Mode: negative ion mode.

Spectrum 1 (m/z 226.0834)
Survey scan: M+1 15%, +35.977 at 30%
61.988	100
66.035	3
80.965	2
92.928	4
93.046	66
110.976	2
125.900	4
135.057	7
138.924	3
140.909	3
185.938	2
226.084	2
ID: Ion formula C9H12N3O4-; adduct and structure open. RT 4.2 min. CE 77.
Annotated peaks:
m/z 226.084 C9H12N3O4- (precursor)
m/z 135.057 C7H7N2O- (loss of C2H5NO3)
m/z 93.046 C5H5N2-

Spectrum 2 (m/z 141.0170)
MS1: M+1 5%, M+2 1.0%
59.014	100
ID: Ion C4H6NaO4-, likely [M+Na-2H]- of C4H8O4; structure open. This ion alone may not settle the call. RT 4.3 min. CE 77.
Annotated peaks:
m/z 59.014 C2H3O2- (loss of C2H3NaO2)

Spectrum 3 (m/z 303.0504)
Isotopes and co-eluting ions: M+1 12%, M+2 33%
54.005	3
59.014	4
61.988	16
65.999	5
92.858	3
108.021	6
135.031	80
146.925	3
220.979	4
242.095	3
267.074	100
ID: Ion formula C10H12ClN4O5-; adduct and structure open. RT 4.3 min. CE 77.
Annotated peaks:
m/z 267.074 C10H11N4O5- (loss of HCl)
m/z 135.031 C5H3N4O-
m/z 108.021 C4H2N3O-
m/z 65.999 C3NO-

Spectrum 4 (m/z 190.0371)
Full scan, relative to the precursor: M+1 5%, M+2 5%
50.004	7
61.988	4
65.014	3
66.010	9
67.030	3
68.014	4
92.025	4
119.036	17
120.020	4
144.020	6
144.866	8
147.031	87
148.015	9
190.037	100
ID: Ion formula C7H4N5O2-; adduct and structure open. Likely class: Pteridines and derivatives. RT 4.3 min. CE 77.
Annotated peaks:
m/z 190.037 C7H4N5O2- (precursor)
m/z 119.036 C5H3N4- (loss of C2HNO2)
m/z 92.025 C4H2N3- (loss of C3H2N2O2)
m/z 68.014 C3H2NO-
m/z 50.004 C3N-

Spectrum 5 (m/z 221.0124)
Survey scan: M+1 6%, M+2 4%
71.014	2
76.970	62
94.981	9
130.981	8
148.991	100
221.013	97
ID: Formula C7H10O6S ([M-H]-), rings plus double bonds: 3. No structure assigned. RT 4.4 min. CE 77.
Annotated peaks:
m/z 221.013 C7H9O6S- (precursor)
m/z 148.991 C4H5O4S- (loss of C3H4O2)
m/z 130.981 C4H3O3S- (loss of C3H6O3)
m/z 94.981 CH3O3S-
m/z 76.970 CHO2S-

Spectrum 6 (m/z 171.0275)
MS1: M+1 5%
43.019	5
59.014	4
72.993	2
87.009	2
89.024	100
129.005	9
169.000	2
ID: Ion C5H8NaO5-, likely [M-H+HCOONa]- of C4H8O3; structure open. This ion alone may not settle the call. RT 4.5 min. CE 77.
Annotated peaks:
m/z 89.024 C3H5O3- (loss of C2H3NaO2)
m/z 59.014 C2H3O2-
m/z 43.019 C2H3O-

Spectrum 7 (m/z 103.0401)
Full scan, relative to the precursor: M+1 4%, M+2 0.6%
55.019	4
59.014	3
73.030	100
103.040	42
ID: Ion formula C4H7O3-; adduct and structure open. RT 4.6 min. CE 77.
Annotated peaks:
m/z 103.040 C4H7O3- (precursor)
m/z 73.030 C3H5O2- (loss of CH2O)
m/z 55.019 C3H3O- (loss of CH4O2)

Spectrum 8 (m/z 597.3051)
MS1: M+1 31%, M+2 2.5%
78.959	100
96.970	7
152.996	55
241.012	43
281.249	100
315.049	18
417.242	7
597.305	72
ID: Level 3: LPI 18:1 | C27H51O12P | [M-H]-. RT 4.7 min. CE 77.
Annotated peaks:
m/z 597.305 C27H50O12P- (precursor)
m/z 417.242 C21H38O6P-
m/z 315.049 C9H16O10P-
m/z 281.249 C18H33O2-
m/z 241.012 C6H10O8P-
m/z 152.996 C3H6O5P-
m/z 96.970 H2O4P-
m/z 78.959 O3P-

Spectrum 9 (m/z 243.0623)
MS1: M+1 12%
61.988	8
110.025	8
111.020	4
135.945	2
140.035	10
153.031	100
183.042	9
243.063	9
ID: Level 2: Pseudouridine | C9H12N2O6 | [M-H]- | OCC1OC(c2cnc(O)nc2O)C(O)C1O. Class: Nucleoside and nucleotide analogues. RT 4.8 min. CE 77.
Annotated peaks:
m/z 243.063 C9H11N2O6- (precursor)
m/z 183.042 C7H7N2O4- (loss of C2H4O2)
m/z 153.031 C6H5N2O3- (loss of C3H6O3)
m/z 140.035 C6H6NO3-
m/z 111.020 C4H3N2O2- (*c1cnc(O)nc1O)
m/z 110.025 C5H4NO2-

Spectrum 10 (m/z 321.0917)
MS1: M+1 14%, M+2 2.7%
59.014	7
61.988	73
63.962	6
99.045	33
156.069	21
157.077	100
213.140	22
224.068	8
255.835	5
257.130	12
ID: Tentative composition C15H17N2O4S-. RT 4.8 min. CE 77.
Annotated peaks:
m/z 257.130 C15H17N2O2- (loss of O2S)
m/z 213.140 C14H17N2-
m/z 157.077 C10H9N2-
m/z 156.069 C10H8N2-•
m/z 99.045 C5H7O2-
m/z 59.014 C2H3O2-

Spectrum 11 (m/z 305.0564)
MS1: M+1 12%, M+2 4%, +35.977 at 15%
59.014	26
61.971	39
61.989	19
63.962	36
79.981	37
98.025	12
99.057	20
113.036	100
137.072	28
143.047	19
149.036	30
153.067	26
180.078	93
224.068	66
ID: Tentative composition C9H13N4O6S-. RT 4.9 min. CE 77.
Annotated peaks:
m/z 224.068 C9H10N3O4- (loss of H3NO2S)
m/z 180.078 C8H10N3O2-
m/z 153.067 C7H9N2O2-
m/z 149.036 C7H5N2O2-
m/z 143.047 C5H7N2O3-
m/z 137.072 C7H9N2O-
m/z 113.036 C4H5N2O2-
m/z 99.057 C4H7N2O-
m/z 98.025 C4H4NO2-
m/z 59.014 C2H3O2-

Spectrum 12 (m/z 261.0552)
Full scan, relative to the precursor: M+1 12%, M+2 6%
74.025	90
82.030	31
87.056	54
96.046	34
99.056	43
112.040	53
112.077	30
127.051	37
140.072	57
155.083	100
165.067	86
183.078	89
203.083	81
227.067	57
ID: Ion C9H13N2O5S-, likely [M-H]- of C9H14N2O5S; structure open. Likely class: Carboxylic acids and derivatives. RT 5.0 min. CE 77.
Candidates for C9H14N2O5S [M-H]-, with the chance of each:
18% O=CCCC(=O)NC(CS)C(=O)NCC(=O)O (in silico)
82% none of these
Annotated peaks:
m/z 227.067 C9H11N2O5- (loss of H2S)
m/z 183.078 C8H11N2O3- (loss of CH2O2S)
m/z 165.067 C8H9N2O2- (loss of CH4O3S)
m/z 155.083 C7H11N2O2-
m/z 140.072 C7H10NO2-
m/z 127.051 C5H7N2O2-
m/z 112.077 C6H10NO-
m/z 112.040 C5H6NO2-
m/z 99.056 C4H7N2O-
m/z 96.046 C5H6NO-
m/z 87.056 C3H7N2O-
m/z 82.030 C4H4NO-
m/z 74.025 C2H4NO2-

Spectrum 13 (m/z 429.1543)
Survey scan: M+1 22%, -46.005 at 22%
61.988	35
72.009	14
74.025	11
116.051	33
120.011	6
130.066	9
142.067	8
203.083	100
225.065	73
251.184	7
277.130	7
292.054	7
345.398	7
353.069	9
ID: Level 3: C11H12N2O2 | [2M+Na-2H]- | Tryptophan or isomer | NC(Cc1c[nH]c2ccccc12)C(=O)O. RT 5.0 min. CE 77.
Annotated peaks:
m/z 225.065 C11H10N2NaO2-
m/z 203.083 C11H11N2O2-
m/z 142.067 C10H8N-
m/z 130.066 C9H8N-
m/z 116.051 C8H6N-
m/z 74.025 C2H4NO2-
m/z 72.009 C2H2NO2-

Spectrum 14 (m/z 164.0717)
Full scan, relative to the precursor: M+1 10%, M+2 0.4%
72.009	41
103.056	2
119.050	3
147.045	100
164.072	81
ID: Ion formula C9H10NO2-; adduct and structure open. RT 5.0 min. CE 77.
Annotated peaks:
m/z 164.072 C9H10NO2- (precursor)
m/z 147.045 C9H7O2- (loss of NH3)
m/z 72.009 C2H2NO2- (loss of C7H8)

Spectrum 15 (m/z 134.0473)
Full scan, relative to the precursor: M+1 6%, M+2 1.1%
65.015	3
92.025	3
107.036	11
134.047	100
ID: Adenine, Nc1nc[nH]c2ncnc1-2; C5H5N5, [M-H]-. No standard was run. RT 5.0 min. CE 77.
Candidates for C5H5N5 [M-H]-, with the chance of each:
95% Adenine, Nc1nc[nH]c2ncnc1-2
5% none of these
Annotated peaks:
m/z 134.047 C5H4N5- (precursor)
m/z 107.036 C4H3N4- (loss of HCN)
m/z 92.025 C4H2N3- (loss of CH2N2)
m/z 65.015 C3HN2- (loss of C2H3N3)

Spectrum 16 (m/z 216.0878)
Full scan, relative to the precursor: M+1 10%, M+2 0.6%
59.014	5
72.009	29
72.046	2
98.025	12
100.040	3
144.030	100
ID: Ion C9H14NO5-, likely [M-H]- of C9H15NO5; structure open. RT 5.1 min. CE 77.
Annotated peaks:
m/z 144.030 C5H6NO4- (loss of C4H8O)
m/z 98.025 C4H4NO2-
m/z 72.009 C2H2NO2-
m/z 59.014 C2H3O2-

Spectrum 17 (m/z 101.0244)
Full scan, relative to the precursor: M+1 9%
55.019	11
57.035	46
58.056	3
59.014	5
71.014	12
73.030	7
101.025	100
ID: Ion formula C4H5O3-; adduct and structure open. RT 5.1 min. CE 77.
Annotated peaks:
m/z 101.025 C4H5O3- (precursor)
m/z 73.030 C3H5O2- (loss of CO)
m/z 71.014 C3H3O2- (loss of CH2O)
m/z 59.014 C2H3O2- (loss of C2H2O)
m/z 57.035 C3H5O- (loss of CO2)
m/z 55.019 C3H3O- (loss of CH2O2)

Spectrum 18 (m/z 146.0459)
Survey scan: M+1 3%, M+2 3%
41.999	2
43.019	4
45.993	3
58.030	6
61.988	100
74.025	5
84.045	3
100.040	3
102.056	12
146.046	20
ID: Ion formula C5H8NO4-; adduct and structure open. Possibly formed in the source. RT 5.1 min. CE 77.
Annotated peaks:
m/z 146.046 C5H8NO4- (precursor)
m/z 102.056 C4H8NO2- (loss of CO2)
m/z 74.025 C2H4NO2- (loss of C3H4O2)
m/z 58.030 C2H4NO- (loss of C3H4O3)
m/z 43.019 C2H3O-

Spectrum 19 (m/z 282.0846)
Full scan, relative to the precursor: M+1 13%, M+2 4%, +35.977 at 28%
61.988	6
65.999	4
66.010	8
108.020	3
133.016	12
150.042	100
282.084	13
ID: Level 2: Guanosine | C10H13N5O5 | [M-H]- | Nc1nc(=O)c2ncn(C3OC(CO)C(O)C3O)c2[nH]1 No standard was run, so an isomer is possible. Belongs to Nucleosides, nucleotides, and analogues > Purine nucleosides. RT 5.1 min. CE 77.
Annotated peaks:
m/z 282.084 C10H12N5O5- (precursor)
m/z 150.042 C5H4N5O- (*n1cnc2c(=O)nc(N)[nH]c21)
m/z 108.020 C4H2N3O-

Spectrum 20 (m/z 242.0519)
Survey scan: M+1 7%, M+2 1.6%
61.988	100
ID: Tentative composition C6H12NO9-. RT 5.1 min. CE 77.

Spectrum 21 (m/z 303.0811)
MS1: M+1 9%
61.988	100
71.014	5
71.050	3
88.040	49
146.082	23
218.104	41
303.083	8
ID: Ion formula C9H16N2NaO8-; adduct and structure open. This ion alone may not settle the call. RT 5.1 min. CE 77.
Annotated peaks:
m/z 303.083 C9H16N2NaO8- (precursor)
m/z 146.082 C6H12NO3-
m/z 88.040 C3H6NO2-
m/z 71.014 C3H3O2-

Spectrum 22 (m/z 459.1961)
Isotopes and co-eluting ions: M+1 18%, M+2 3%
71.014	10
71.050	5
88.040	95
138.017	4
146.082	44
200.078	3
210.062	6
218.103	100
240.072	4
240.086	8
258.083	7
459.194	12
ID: Ion formula C18H32N2NaO10-; adduct and structure open. This ion alone may not settle the call. RT 5.2 min. CE 77.
Annotated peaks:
m/z 459.194 C18H32N2NaO10- (precursor)
m/z 258.083 C7H16NO9-
m/z 240.086 C9H15NNaO5-
m/z 218.103 C9H16NO5-
m/z 210.062 C6H12NO7-
m/z 146.082 C6H12NO3-
m/z 138.017 C4H5NNaO3-
m/z 88.040 C3H6NO2-
m/z 71.050 C4H7O-
m/z 71.014 C3H3O2-

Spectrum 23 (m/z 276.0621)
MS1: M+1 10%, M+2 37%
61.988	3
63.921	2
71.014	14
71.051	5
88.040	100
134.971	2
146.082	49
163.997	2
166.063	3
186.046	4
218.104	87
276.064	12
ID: Ion formula C9H16ClNNaO5-; adduct and structure open. This ion alone may not settle the call. RT 5.2 min. CE 77.
Annotated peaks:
m/z 276.064 C9H16ClNNaO5- (precursor)
m/z 218.104 C9H16NO5- (loss of ClNa)
m/z 146.082 C6H12NO3-
m/z 88.040 C3H6NO2-
m/z 71.051 C4H7O-
m/z 71.014 C3H3O2-

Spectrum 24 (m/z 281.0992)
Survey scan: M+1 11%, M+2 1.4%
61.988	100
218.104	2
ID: Ion formula C9H17N2O8-; adduct and structure open. RT 5.2 min. CE 77.

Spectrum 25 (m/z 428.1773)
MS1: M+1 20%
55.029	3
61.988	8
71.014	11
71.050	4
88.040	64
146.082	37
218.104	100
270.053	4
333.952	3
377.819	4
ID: Tentative composition C16H30NO12-. RT 5.2 min. CE 77.
Annotated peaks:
m/z 218.104 C9H16NO5-
m/z 146.082 C6H12NO3-
m/z 88.040 C3H6NO2-
m/z 71.014 C3H3O2-

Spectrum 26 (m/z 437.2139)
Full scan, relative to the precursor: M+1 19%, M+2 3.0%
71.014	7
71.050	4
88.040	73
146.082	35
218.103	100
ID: Ion formula C18H33N2O10-; adduct and structure open. Likely class: Organooxygen compounds. RT 5.2 min. CE 77.
Annotated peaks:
m/z 218.103 C9H16NO5-
m/z 146.082 C6H12NO3-
m/z 88.040 C3H6NO2-
m/z 71.014 C3H3O2-

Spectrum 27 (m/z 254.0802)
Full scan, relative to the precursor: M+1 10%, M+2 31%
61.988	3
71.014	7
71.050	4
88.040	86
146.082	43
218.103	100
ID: pantothenic acid, CC(C)(CO)C(O)C(=O)NCCC(=O)O; C9H17NO5, [M+Cl]-. No standard was run. Likely class: Organooxygen compounds. RT 5.2 min. CE 77.
Candidates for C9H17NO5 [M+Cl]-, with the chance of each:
97% pantothenic acid, CC(C)(CO)C(O)C(=O)NCCC(=O)O
3% none of these
Annotated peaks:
m/z 218.103 C9H16NO5- (loss of HCl)
m/z 146.082 C6H12NO3- (*NC(=O)C(O)C(C)(C)CO)
m/z 88.040 C3H6NO2-
m/z 71.014 C3H3O2-

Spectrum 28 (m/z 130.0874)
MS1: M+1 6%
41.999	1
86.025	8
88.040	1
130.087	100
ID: Ion C6H12NO2-, likely [M-H]- of C6H13NO2; structure open. RT 5.2 min. CE 77.
Annotated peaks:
m/z 130.087 C6H12NO2- (precursor)
m/z 88.040 C3H6NO2- (loss of C3H6)
m/z 86.025 C3H4NO2- (loss of C3H8)
m/z 41.999 CNO- (loss of C5H12O)

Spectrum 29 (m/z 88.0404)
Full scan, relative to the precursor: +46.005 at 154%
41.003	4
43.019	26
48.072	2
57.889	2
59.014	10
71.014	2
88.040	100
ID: Ion formula C3H6NO2-; adduct and structure open. RT 5.2 min. CE 77.
Annotated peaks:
m/z 88.040 C3H6NO2- (precursor)
m/z 71.014 C3H3O2- (loss of NH3)
m/z 59.014 C2H3O2- (loss of CH3N)
m/z 43.019 C2H3O- (loss of CH3NO)
m/z 41.003 C2HO- (loss of CH5NO)

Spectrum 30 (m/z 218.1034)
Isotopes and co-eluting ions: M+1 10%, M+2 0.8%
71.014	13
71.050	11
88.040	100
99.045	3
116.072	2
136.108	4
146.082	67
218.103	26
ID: Neutral formula C9H17NO5 ([M-H]-); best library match pantothenic acid, SMILES CC(C)(CO)C(O)C(=O)NCCC(=O)O. Compound class: Organic oxygen compounds > Organooxygen compounds. Possibly an in-source product of scan 25. RT 5.3 min. CE 77.
Annotated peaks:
m/z 218.103 C9H16NO5- (precursor)
m/z 146.082 C6H12NO3- (*NC(=O)C(O)C(C)(C)CO)
m/z 116.072 C5H10NO2-
m/z 99.045 C5H7O2-
m/z 88.040 C3H6NO2-
m/z 71.050 C4H7O- (*C(C)(C)CO)
m/z 71.014 C3H3O2-

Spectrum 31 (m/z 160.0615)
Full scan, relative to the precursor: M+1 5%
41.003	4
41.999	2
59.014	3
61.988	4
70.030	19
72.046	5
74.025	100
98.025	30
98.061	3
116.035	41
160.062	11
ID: [M-H]- of C6H11NO4; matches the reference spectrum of CC(=O)NC(C(=O)O)C(C)O. Regioisomers cannot be ruled out by MS2. RT 5.3 min. CE 77.
Annotated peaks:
m/z 160.062 C6H10NO4- (precursor)
m/z 116.035 C4H6NO3- (loss of C2H4O)
m/z 98.025 C4H4NO2- (loss of C2H6O2)
m/z 74.025 C2H4NO2- glycinate
m/z 72.046 C3H6NO- (loss of C3H4O3)
m/z 70.030 C3H4NO- (loss of C3H6O3)
m/z 41.999 CNO- cyanate
m/z 41.003 C2HO-

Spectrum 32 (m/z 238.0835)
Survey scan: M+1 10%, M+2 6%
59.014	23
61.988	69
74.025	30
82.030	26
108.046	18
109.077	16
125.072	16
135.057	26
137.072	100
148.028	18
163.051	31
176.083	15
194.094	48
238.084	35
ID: Ion formula C10H12N3O4-; adduct and structure open. Likely class: Carboxylic acids and derivatives. RT 5.4 min. CE 77.
Annotated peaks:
m/z 238.084 C10H12N3O4- (precursor)
m/z 194.094 C9H12N3O2- (loss of CO2)
m/z 176.083 C9H10N3O- (loss of CH2O3)
m/z 163.051 C8H7N2O2- (loss of C2H5NO2)
m/z 148.028 C7H4N2O2-•
m/z 137.072 C7H9N2O-
m/z 135.057 C7H7N2O-
m/z 125.072 C6H9N2O-
m/z 109.077 C6H9N2-
m/z 108.046 C6H6NO-
m/z 82.030 C4H4NO-
m/z 74.025 C2H4NO2-
m/z 59.014 C2H3O2-

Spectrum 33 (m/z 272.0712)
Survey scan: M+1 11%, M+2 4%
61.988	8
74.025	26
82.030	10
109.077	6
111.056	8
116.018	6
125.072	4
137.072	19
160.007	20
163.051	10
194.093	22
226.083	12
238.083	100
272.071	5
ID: Ion formula C10H14N3O4S-; adduct and structure open. Likely class: Carboxylic acids and derivatives. RT 5.4 min. CE 77.
Annotated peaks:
m/z 272.071 C10H14N3O4S- (precursor)
m/z 238.083 C10H12N3O4- (loss of H2S)
m/z 226.083 C9H12N3O4- (loss of CH2S)
m/z 194.093 C9H12N3O2- (loss of CH2O2S)
m/z 163.051 C8H7N2O2-
m/z 160.007 C5H6NO3S-
m/z 137.072 C7H9N2O-
m/z 116.018 C4H6NOS-
m/z 111.056 C5H7N2O-
m/z 109.077 C6H9N2-
m/z 82.030 C4H4NO-
m/z 74.025 C2H4NO2-

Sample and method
Source: Mus musculus
MS platform: Thermo orbitrap exploris 240
Preparation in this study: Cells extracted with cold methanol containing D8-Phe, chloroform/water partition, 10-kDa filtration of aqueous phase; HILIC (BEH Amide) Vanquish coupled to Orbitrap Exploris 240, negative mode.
This injection: treatment: 13C-labelled BCAA (Leu, Ile, Val) tracer; material: differentiated brown adipocytes; genotype: control (empty vector); time: 2 h; chromatography: HILIC; ACQUITY UPLC BEH Amide (100 × 2.1mm, 1.7um)
Data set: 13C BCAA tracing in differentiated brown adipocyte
